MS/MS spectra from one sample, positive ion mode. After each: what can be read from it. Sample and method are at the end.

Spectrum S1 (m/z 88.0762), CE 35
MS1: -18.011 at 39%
mass_to_charge = 88.076, intensity = 100, assignment = C4H10NO+ (precursor); mass_to_charge = 71.069, intensity = 5; mass_to_charge = 71.050, intensity = 11, assignment = C4H7O+ loss of NH3; mass_to_charge = 70.066, intensity = 78, assignment = C4H8N+ loss of H2O
Assignment: Composition C4H10NO+; not identified further. Elutes at 3.4 min.
Possible structures for C4H9NO [M+H]+ (probability): 3-methylazetidin-2-ol, CC1CNC1O, p=0.07; 3-aminobut-3-en-2-ol, C=C(N)C(C)O, p=0.07; 2-(1-Aziridinyl)ethanol, OCCN1CC1, p=0.06; 2-aminobut-3-en-2-ol, C=CC(C)(N)O, p=0.04; something else, p=0.76

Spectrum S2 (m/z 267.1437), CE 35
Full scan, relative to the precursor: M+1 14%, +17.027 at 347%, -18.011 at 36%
mass_to_charge = 249.134, intensity = 3; mass_to_charge = 220.889, intensity = 5; mass_to_charge = 166.086, intensity = 3; mass_to_charge = 161.081, intensity = 10, assignment = C7H13O4+; mass_to_charge = 120.081, intensity = 5; mass_to_charge = 117.055, intensity = 15, assignment = C5H9O3+; mass_to_charge = 99.045, intensity = 100, assignment = C5H7O2+; mass_to_charge = 98.985, intensity = 10; mass_to_charge = 89.060, intensity = 10, assignment = C4H9O2+; mass_to_charge = 74.061, intensity = 5; mass_to_charge = 73.029, intensity = 22, assignment = C3H5O2+; mass_to_charge = 55.019, intensity = 4, assignment = C3H3O+
Assignment: Ion C11H23O7+, likely [M+H]+ of C11H22O7; structure open. Elutes at 3.4 min.
Possible structures for C11H22O7 [M+H]+ (probability): O=C(O)CCOCCOCCOCCOCCO (in silico), p=0.04; O=C(CCO)OCCOCCOCCOCCO (in silico), p=0.03; O=C(CCOCCO)OCCOCCOCCO (in silico), p=0.03; something else, p=0.90

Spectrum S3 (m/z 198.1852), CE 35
mass_to_charge = 198.185, intensity = 100, assignment = C12H24NO+ (precursor); mass_to_charge = 181.134, intensity = 2; mass_to_charge = 163.148, intensity = 2, assignment = C12H19+ loss of H2O + NH3; mass_to_charge = 160.057, intensity = 2; mass_to_charge = 138.091, intensity = 2; mass_to_charge = 135.117, intensity = 2, assignment = C10H15+ loss of C2H9NO; mass_to_charge = 134.925, intensity = 2; mass_to_charge = 121.101, intensity = 2, assignment = C9H13+ loss of C3H11NO; mass_to_charge = 95.061, intensity = 3; mass_to_charge = 86.866, intensity = 2; mass_to_charge = 86.061, intensity = 4, assignment = C4H8NO+; mass_to_charge = 83.086, intensity = 3, assignment = C6H11+; mass_to_charge = 81.070, intensity = 3, assignment = C6H9+; mass_to_charge = 69.071, intensity = 4, assignment = C5H9+
Assignment: Composition C12H24NO+; not identified further. Elutes at 3.7 min.
Possible structures for C12H23NO [M+H]+ (probability): Azacyclotridecan-2-one, O=C1CCCCCCCCCCCN1, p=0.19; N-(3,7-dimethylocta-2,6-dienoxy)-N-methylmethanamine, CC(C)=CCCC(C)=CCON(C)C, p=0.08; CCCCC(C)C=C(C)CCC(N)=O (in silico), p=0.03; something else, p=0.70

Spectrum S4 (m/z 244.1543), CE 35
mass_to_charge = 244.155, intensity = 31, assignment = C12H22NO4+ (precursor); mass_to_charge = 227.184, intensity = 14; mass_to_charge = 226.180, intensity = 42; mass_to_charge = 226.144, intensity = 100, assignment = C12H20NO3+ loss of H2O; mass_to_charge = 226.107, intensity = 44; mass_to_charge = 216.138, intensity = 23; mass_to_charge = 198.149, intensity = 86, assignment = C11H20NO2+ loss of CH2O2; mass_to_charge = 136.146, intensity = 11; mass_to_charge = 131.086, intensity = 27, assignment = C10H11+; mass_to_charge = 116.107, intensity = 20, assignment = C6H14NO+; mass_to_charge = 114.091, intensity = 16, assignment = C6H12NO+; mass_to_charge = 99.081, intensity = 15, assignment = C6H11O+; mass_to_charge = 98.097, intensity = 39, assignment = C6H12N+; mass_to_charge = 91.055, intensity = 14, assignment = C7H7+; mass_to_charge = 81.071, intensity = 35, assignment = C6H9+; mass_to_charge = 71.086, intensity = 17, assignment = C5H11+; mass_to_charge = 62.061, intensity = 41, assignment = C2H8NO+; mass_to_charge = 57.071, intensity = 24, assignment = C4H9+
Assignment: Composition C12H22NO4+; not identified further. Elutes at 3.7 min.

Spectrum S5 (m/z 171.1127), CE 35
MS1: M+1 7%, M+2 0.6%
mass_to_charge = 171.113, intensity = 100, assignment = C8H15N2O2+ (precursor); mass_to_charge = 154.086, intensity = 2; mass_to_charge = 125.107, intensity = 59, assignment = C7H13N2+ loss of CH2O2; mass_to_charge = 89.071, intensity = 6, assignment = C3H9N2O+ loss of C5H6O; mass_to_charge = 83.086, intensity = 2; mass_to_charge = 72.045, intensity = 4, assignment = C3H6NO+ loss of C5H9NO
Assignment: Ion C8H15N2O2+, likely [M+H]+ of C8H14N2O2; structure open. Likely class: Carboxylic acids and derivatives. Elutes at 3.6 min.

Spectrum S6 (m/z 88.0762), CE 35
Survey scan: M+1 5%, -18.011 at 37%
mass_to_charge = 88.076, intensity = 100, assignment = C4H10NO+ (precursor); mass_to_charge = 85.891, intensity = 3; mass_to_charge = 82.884, intensity = 3; mass_to_charge = 71.069, intensity = 6; mass_to_charge = 71.050, intensity = 6, assignment = C4H7O+ loss of NH3; mass_to_charge = 70.066, intensity = 74, assignment = C4H8N+ loss of H2O
Assignment: Composition C4H10NO+; not identified further. Elutes at 3.6 min.
Possible structures for C4H9NO [M+H]+ (probability): 3-methylazetidin-2-ol, CC1CNC1O, p=0.07; 3-aminobut-3-en-2-ol, C=C(N)C(C)O, p=0.07; 2-(1-Aziridinyl)ethanol, OCCN1CC1, p=0.06; 2-aminobut-3-en-2-ol, C=CC(C)(N)O, p=0.04; something else, p=0.76

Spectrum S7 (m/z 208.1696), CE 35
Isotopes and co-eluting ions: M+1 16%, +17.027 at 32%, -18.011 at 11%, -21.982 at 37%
mass_to_charge = 208.170, intensity = 100, assignment = C13H22NO+ (precursor); mass_to_charge = 203.088, intensity = 8; mass_to_charge = 185.077, intensity = 17; mass_to_charge = 162.061, intensity = 8; mass_to_charge = 152.107, intensity = 76, assignment = C9H14NO+ loss of C4H8; mass_to_charge = 137.083, intensity = 9, assignment = C8H11NO+•; mass_to_charge = 135.081, intensity = 13, assignment = C9H11O+ loss of C4H11N; mass_to_charge = 126.108, intensity = 6; mass_to_charge = 100.025, intensity = 7; mass_to_charge = 96.081, intensity = 10, assignment = C6H10N+; mass_to_charge = 70.066, intensity = 9, assignment = C4H8N+; mass_to_charge = 59.895, intensity = 6; mass_to_charge = 57.071, intensity = 9, assignment = C4H9+
Assignment: Composition C13H22NO+; not identified further. Elutes at 3.5 min.
Possible structures for C13H21NO [M+H]+ (probability): 4-[2-(tert-butylamino)ethyl]-2-methylphenol, Cc1cc(CCNC(C)(C)C)ccc1O, p=0.10; 4-[3-(tert-butylamino)propyl]phenol, CC(C)(C)NCCCc1ccc(O)cc1, p=0.06; something else, p=0.84

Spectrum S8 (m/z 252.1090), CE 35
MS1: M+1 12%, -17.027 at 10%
mass_to_charge = 252.109, intensity = 9, assignment = C10H14N5O3+ (precursor); mass_to_charge = 136.062, intensity = 100, assignment = C5H6N5+ protonated adenine; mass_to_charge = 117.055, intensity = 6, assignment = C5H9O3+ (piece *C1CC(O)C(CO)O1); mass_to_charge = 99.045, intensity = 3, assignment = C5H7O2+; mass_to_charge = 62.982, intensity = 2
Assignment: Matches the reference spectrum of Deoxyadenosine. Formula C10H13N5O3, ion [M+H]+, structure C(O)C1OC(n2cnc3c(N)ncnc32)CC1O. Stereochemistry is not determined. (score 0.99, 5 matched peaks). Elutes at 3.5 min.

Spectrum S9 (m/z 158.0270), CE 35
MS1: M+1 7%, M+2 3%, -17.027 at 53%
mass_to_charge = 141.001, intensity = 64, assignment = C6H5O2S+ loss of NH3; mass_to_charge = 105.045, intensity = 35; mass_to_charge = 95.050, intensity = 100, assignment = C6H7O+ loss of HNOS; mass_to_charge = 81.034, intensity = 2, assignment = C5H5O+ loss of CH3NOS; mass_to_charge = 77.039, intensity = 6, assignment = C6H5+ phenyl; mass_to_charge = 72.082, intensity = 4; mass_to_charge = 53.039, intensity = 11, assignment = C4H5+
Assignment: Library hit: Benzenesulfonamide; C6H7NO2S; [M+H]+; N=S(=O)(O)c1ccccc1. Stereochemistry is not determined. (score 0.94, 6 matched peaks). Elutes at 3.6 min.

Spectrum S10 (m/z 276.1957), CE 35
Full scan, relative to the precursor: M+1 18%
mass_to_charge = 276.196, intensity = 33, assignment = C17H26NO2+ (precursor); mass_to_charge = 259.169, intensity = 5, assignment = C17H23O2+ loss of NH3; mass_to_charge = 234.185, intensity = 100, assignment = C15H24NO+ loss of C2H2O; mass_to_charge = 233.190, intensity = 14, assignment = C16H25O+ loss of HNCO; mass_to_charge = 220.133, intensity = 6, assignment = C13H18NO2+ loss of C4H8; mass_to_charge = 217.159, intensity = 7, assignment = C15H21O+ loss of C2H5NO; mass_to_charge = 203.106, intensity = 5, assignment = C13H15O2+ loss of C4H11N; mass_to_charge = 178.123, intensity = 3; mass_to_charge = 177.127, intensity = 10, assignment = C12H17O+ loss of C5H9NO; mass_to_charge = 163.112, intensity = 4; mass_to_charge = 161.096, intensity = 14, assignment = C11H13O+; mass_to_charge = 57.071, intensity = 15, assignment = C4H9+
Assignment: Composition C17H26NO2+; not identified further. Elutes at 3.6 min.
Possible structures for C17H25NO2 [M+H]+ (probability): CC(C)(C)c1cc(C2CC(=O)N2)cc(C(C)(C)C)c1O (in silico), p=0.10; 3-(3,5-ditert-butyl-2-hydroxyphenyl)prop-2-enamide, CC(C)(C)c1cc(C=CC(N)=O)c(O)c(C(C)(C)C)c1, p=0.03; something else, p=0.87

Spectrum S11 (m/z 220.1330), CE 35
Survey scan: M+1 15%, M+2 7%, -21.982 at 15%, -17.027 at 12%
mass_to_charge = 220.134, intensity = 4, assignment = C13H18NO2+ (precursor); mass_to_charge = 203.106, intensity = 8, assignment = C13H15O2+ loss of NH3; mass_to_charge = 175.111, intensity = 3; mass_to_charge = 164.107, intensity = 6, assignment = C10H14NO+ loss of C3H4O; mass_to_charge = 161.096, intensity = 100, assignment = C11H13O+ loss of C2H5NO; mass_to_charge = 146.073, intensity = 3; mass_to_charge = 133.101, intensity = 3; mass_to_charge = 105.070, intensity = 2
Assignment: Composition C13H18NO2+; not identified further. Elutes at 3.7 min.

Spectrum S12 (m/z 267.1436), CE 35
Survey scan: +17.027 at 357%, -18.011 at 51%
mass_to_charge = 249.134, intensity = 5, assignment = C11H21O6+ loss of H2O; mass_to_charge = 220.778, intensity = 5; mass_to_charge = 219.111, intensity = 3; mass_to_charge = 166.087, intensity = 7; mass_to_charge = 161.081, intensity = 14, assignment = C7H13O4+; mass_to_charge = 160.902, intensity = 2; mass_to_charge = 133.086, intensity = 4; mass_to_charge = 120.081, intensity = 7; mass_to_charge = 118.958, intensity = 3; mass_to_charge = 117.055, intensity = 13, assignment = C5H9O3+; mass_to_charge = 109.065, intensity = 3; mass_to_charge = 99.045, intensity = 100, assignment = C5H7O2+; mass_to_charge = 98.985, intensity = 15; mass_to_charge = 89.060, intensity = 11, assignment = C4H9O2+; mass_to_charge = 84.086, intensity = 3; mass_to_charge = 74.061, intensity = 12; mass_to_charge = 73.029, intensity = 22, assignment = C3H5O2+; mass_to_charge = 55.019, intensity = 5, assignment = C3H3O+
Assignment: Ion C11H23O7+, likely [M+H]+ of C11H22O7; structure open. Elutes at 3.7 min.
Possible structures for C11H22O7 [M+H]+ (probability): O=C(O)CCOCCOCCOCCOCCO (in silico), p=0.04; O=C(CCO)OCCOCCOCCOCCO (in silico), p=0.03; O=C(CCOCCO)OCCOCCOCCO (in silico), p=0.03; something else, p=0.90

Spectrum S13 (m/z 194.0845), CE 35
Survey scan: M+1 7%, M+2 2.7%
mass_to_charge = 148.084, intensity = 14; mass_to_charge = 136.048, intensity = 13; mass_to_charge = 135.044, intensity = 7; mass_to_charge = 133.086, intensity = 26, assignment = C6H13O3+ loss of CH3NS; mass_to_charge = 124.943, intensity = 7; mass_to_charge = 123.012, intensity = 8, assignment = C3H7O3S+ loss of C4H9N; mass_to_charge = 107.071, intensity = 8, assignment = C4H11O3+ loss of C3H5NS; mass_to_charge = 89.060, intensity = 100, assignment = C4H9O2+; mass_to_charge = 79.105, intensity = 7; mass_to_charge = 73.085, intensity = 20; mass_to_charge = 72.081, intensity = 18, assignment = C4H10N+
Assignment: Composition C7H16NO3S+; not identified further. Elutes at 3.6 min.

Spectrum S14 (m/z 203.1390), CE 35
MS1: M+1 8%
mass_to_charge = 203.139, intensity = 10, assignment = C9H19N2O3+ (precursor); mass_to_charge = 175.112, intensity = 7; mass_to_charge = 161.096, intensity = 37; mass_to_charge = 157.134, intensity = 11, assignment = C8H17N2O+ loss of CH2O2; mass_to_charge = 144.928, intensity = 11; mass_to_charge = 143.996, intensity = 4; mass_to_charge = 132.102, intensity = 32, assignment = C6H14NO2+ loss of C3H5NO; mass_to_charge = 128.954, intensity = 15; mass_to_charge = 91.985, intensity = 4; mass_to_charge = 86.097, intensity = 100, assignment = C5H12N+; mass_to_charge = 83.061, intensity = 5, assignment = C4H7N2+
Assignment: Ion C9H19N2O3+, likely [M+H]+ of C9H18N2O3; structure open. Elutes at 3.5 min.
Possible structures for C9H18N2O3 [M+H]+ (probability): Ala-Ile, CCC(C)C(NC(=O)C(C)N)C(=O)O, p=0.11; Ala-Leu, CC(C)CC(NC(=O)C(C)N)C(=O)O, p=0.06; something else, p=0.83

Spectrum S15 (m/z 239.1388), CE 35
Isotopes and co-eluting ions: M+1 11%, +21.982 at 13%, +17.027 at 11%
mass_to_charge = 239.139, intensity = 100, assignment = C12H19N2O3+ (precursor); mass_to_charge = 221.128, intensity = 22, assignment = C12H17N2O2+ loss of H2O; mass_to_charge = 212.128, intensity = 14, assignment = C11H18NO3+ loss of HCN; mass_to_charge = 194.117, intensity = 5, assignment = C11H16NO2+ loss of CH3NO; mass_to_charge = 193.134, intensity = 84, assignment = C11H17N2O+ loss of CH2O2; mass_to_charge = 176.107, intensity = 12, assignment = C11H14NO+ loss of CH5NO2; mass_to_charge = 166.123, intensity = 7, assignment = C10H16NO+ loss of C2H3NO2; mass_to_charge = 165.139, intensity = 14, assignment = C10H17N2+ loss of C2H2O3; mass_to_charge = 164.107, intensity = 6, assignment = C10H14NO+ loss of C2H5NO2; mass_to_charge = 149.096, intensity = 3; mass_to_charge = 148.112, intensity = 10, assignment = C10H14N+ loss of C2H5NO3; mass_to_charge = 128.071, intensity = 2; mass_to_charge = 124.112, intensity = 2; mass_to_charge = 121.101, intensity = 3; mass_to_charge = 110.061, intensity = 3; mass_to_charge = 89.060, intensity = 2; mass_to_charge = 56.050, intensity = 15, assignment = C3H6N+
Assignment: Composition C12H19N2O3+; not identified further. Elutes at 3.6 min.

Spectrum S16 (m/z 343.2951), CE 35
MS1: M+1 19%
mass_to_charge = 338.913, intensity = 2; mass_to_charge = 240.232, intensity = 100, assignment = C15H30NO+; mass_to_charge = 220.893, intensity = 4; mass_to_charge = 154.123, intensity = 2; mass_to_charge = 109.102, intensity = 2, assignment = C8H13+; mass_to_charge = 95.086, intensity = 2, assignment = C7H11+; mass_to_charge = 85.102, intensity = 4, assignment = C6H13+; mass_to_charge = 71.086, intensity = 3, assignment = C5H11+; mass_to_charge = 57.071, intensity = 4, assignment = C4H9+
Assignment: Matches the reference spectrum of Lauramidopropyl betaine. Formula C19H39N2O3, ion [M]+, structure CCCCCCCCCCCC(=O)NCCC[N+](C)(C)CC(=O)O. Chain, branch and double-bond positions are not determined. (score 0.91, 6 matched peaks). Elutes at 3.6 min.

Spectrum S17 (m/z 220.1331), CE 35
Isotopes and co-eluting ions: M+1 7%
mass_to_charge = 220.133, intensity = 4, assignment = C13H18NO2+ (precursor); mass_to_charge = 215.261, intensity = 8; mass_to_charge = 203.107, intensity = 9, assignment = C13H15O2+ loss of NH3; mass_to_charge = 164.107, intensity = 5, assignment = C10H14NO+ loss of C3H4O; mass_to_charge = 161.096, intensity = 100, assignment = C11H13O+ loss of C2H5NO; mass_to_charge = 146.073, intensity = 2; mass_to_charge = 133.101, intensity = 3
Assignment: Composition C13H18NO2+; not identified further. Elutes at 3.5 min.

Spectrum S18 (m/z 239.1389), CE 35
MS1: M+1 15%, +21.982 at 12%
mass_to_charge = 239.139, intensity = 100, assignment = C12H19N2O3+ (precursor); mass_to_charge = 221.128, intensity = 22, assignment = C12H17N2O2+ loss of H2O; mass_to_charge = 212.128, intensity = 14, assignment = C11H18NO3+ loss of HCN; mass_to_charge = 194.118, intensity = 5, assignment = C11H16NO2+ loss of CH3NO; mass_to_charge = 193.134, intensity = 81, assignment = C11H17N2O+ loss of CH2O2; mass_to_charge = 176.107, intensity = 12, assignment = C11H14NO+ loss of CH5NO2; mass_to_charge = 166.123, intensity = 8, assignment = C10H16NO+ loss of C2H3NO2; mass_to_charge = 165.139, intensity = 14, assignment = C10H17N2+ loss of C2H2O3; mass_to_charge = 164.107, intensity = 6, assignment = C10H14NO+ loss of C2H5NO2; mass_to_charge = 149.096, intensity = 3; mass_to_charge = 148.112, intensity = 13, assignment = C10H14N+ loss of C2H5NO3; mass_to_charge = 128.071, intensity = 2; mass_to_charge = 124.112, intensity = 2; mass_to_charge = 110.060, intensity = 4, assignment = C6H8NO+; mass_to_charge = 89.060, intensity = 2; mass_to_charge = 56.050, intensity = 15, assignment = C3H6N+
Assignment: Composition C12H19N2O3+; not identified further. Likely class: Carboxylic acids and derivatives. Elutes at 3.4 min.

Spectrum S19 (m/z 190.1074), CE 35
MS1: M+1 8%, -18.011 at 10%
mass_to_charge = 190.107, intensity = 42, assignment = C8H16NO4+ (precursor); mass_to_charge = 149.023, intensity = 5; mass_to_charge = 116.071, intensity = 100, assignment = C5H10NO2+ loss of C3H6O2; mass_to_charge = 98.061, intensity = 36, assignment = C5H8NO+ loss of C3H8O3; mass_to_charge = 70.066, intensity = 4, assignment = C4H8N+
Assignment: Composition C8H16NO4+; not identified further. Elutes at 3.5 min.

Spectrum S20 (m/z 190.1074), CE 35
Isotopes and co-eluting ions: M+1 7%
mass_to_charge = 190.107, intensity = 41, assignment = C8H16NO4+ (precursor); mass_to_charge = 172.097, intensity = 2; mass_to_charge = 154.087, intensity = 2; mass_to_charge = 149.023, intensity = 6; mass_to_charge = 128.071, intensity = 2; mass_to_charge = 116.071, intensity = 100, assignment = C5H10NO2+ loss of C3H6O2; mass_to_charge = 98.061, intensity = 40, assignment = C5H8NO+ loss of C3H8O3; mass_to_charge = 72.081, intensity = 2; mass_to_charge = 70.066, intensity = 5, assignment = C4H8N+
Assignment: Composition C8H16NO4+; not identified further. Elutes at 3.7 min.

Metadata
Acquired on: Q Exactive
Study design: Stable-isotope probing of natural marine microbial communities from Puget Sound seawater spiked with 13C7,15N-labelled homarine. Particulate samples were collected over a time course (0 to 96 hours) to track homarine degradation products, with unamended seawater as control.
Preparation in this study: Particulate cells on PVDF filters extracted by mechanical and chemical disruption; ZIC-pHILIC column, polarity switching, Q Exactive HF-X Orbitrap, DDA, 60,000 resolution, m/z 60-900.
Sample: treatment: 13C7,15N-labelled homarine; latitude and longitude as deposited: 48.15 N, 123.01 W; setting: Puget Sound seawater, 8 m depth, summer; dose: 90 nM; method: HILIC positive mode DDA; material: marine particulate matter on filter; time: 0 hours
Data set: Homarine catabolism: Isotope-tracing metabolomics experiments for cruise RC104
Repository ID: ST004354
